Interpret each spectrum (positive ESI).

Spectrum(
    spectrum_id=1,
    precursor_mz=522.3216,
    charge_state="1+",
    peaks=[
    (107.049, 1.00, "C7H7O+"),
    (107.086, 0.07, "C8H11+"),
    (109.101, 0.07, "C8H13+"),
    (119.086, 0.11, "C9H11+"),
    (123.080, 0.16, "C8H11O+"),
    (133.065, 0.14, "C9H9O+"),
    (150.091, 0.06, "C9H12NO+"),
    (157.101, 0.13, "C12H13+"),
    (168.102, 0.58, "C9H14NO2+"),
    (171.117, 0.06, "C13H15+"),
    (213.164, 0.10, "C16H21+"),
    (218.081, 0.10, "C12H12NO3+"),
    (227.179, 0.16, "C17H23+"),
    (229.195, 0.06, "C17H25+"),
    (253.195, 0.18, "C19H25+"),
    (271.206, 0.12, "C19H27O+"),
    (277.195, 0.08, "C21H25+"),
    (295.206, 0.19, "C21H27O+"),
    (313.216, 0.11, "C21H29O2+"),
    (337.216, 0.09, "C23H29O2+"),
    (355.227, 0.11, "C23H31O3+"),
    (504.311, 0.22, "C32H42NO4+")
]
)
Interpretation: The ion is C32H44NO5+. (p = 0.93). Eluted at 378 s.

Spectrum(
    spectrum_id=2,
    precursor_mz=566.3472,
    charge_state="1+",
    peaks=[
    (95.049, 0.09, "C6H7O+"),
    (95.086, 0.07, "C7H11+"),
    (97.065, 0.08, "C6H9O+"),
    (105.070, 0.07, "C8H9+"),
    (107.049, 1.00, "C7H7O+"),
    (107.086, 0.21, "C8H11+"),
    (109.065, 0.13, "C7H9O+"),
    (109.101, 0.09, "C8H13+"),
    (119.086, 0.09, "C9H11+"),
    (121.101, 0.07),
    (123.080, 0.13, "C8H11O+"),
    (125.096, 0.49, "C8H13O+"),
    (133.065, 0.18, "C9H9O+"),
    (133.101, 0.07),
    (147.117, 0.07),
    (149.096, 0.12, "C10H13O+"),
    (157.101, 0.07, "C12H13+"),
    (167.107, 0.20, "C10H15O2+"),
    (168.102, 0.29, "C9H14NO2+"),
    (171.117, 0.07, "C13H15+"),
    (218.081, 0.07, "C12H12NO3+"),
    (227.179, 0.07, "C17H23+")
]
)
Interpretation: Tentative composition C34H48NO6+. (p = 0.76). Eluted at 378 s.

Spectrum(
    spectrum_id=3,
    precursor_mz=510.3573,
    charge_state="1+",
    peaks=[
    (81.070, 0.06, "C6H9+"),
    (95.086, 0.09, "C7H11+"),
    (107.049, 1.00, "C7H7O+"),
    (107.085, 0.08, "C8H11+"),
    (108.052, 0.05),
    (109.101, 0.21, "C8H13+"),
    (119.086, 0.11, "C9H11+"),
    (121.101, 0.06),
    (133.065, 0.18, "C9H9O+"),
    (133.101, 0.08),
    (135.117, 0.11),
    (150.091, 0.08, "C9H12NO+"),
    (159.117, 0.07, "C12H15+"),
    (161.132, 0.07, "C12H17+"),
    (168.102, 0.51, "C9H14NO2+"),
    (173.132, 0.06, "C13H17+"),
    (175.148, 0.05, "C13H19+"),
    (192.102, 0.05, "C11H14NO2+"),
    (194.081, 0.07, "C10H12NO3+"),
    (283.242, 0.10, "C21H31+"),
    (492.347, 0.14, "C32H46NO3+"),
    (510.358, 0.19, "precursor")
]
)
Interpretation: Tentative composition C32H48NO4+. (p = 0.78). Eluted at 378 s.

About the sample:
Organism: Alternaria
Acquired on: Q Exactive
Material: fungal culture extract
Extract: ethyl acetate
Time: 3 weeks
Method: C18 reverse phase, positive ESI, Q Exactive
Project: Chemical and Genetic Fungal Diversity
Accession: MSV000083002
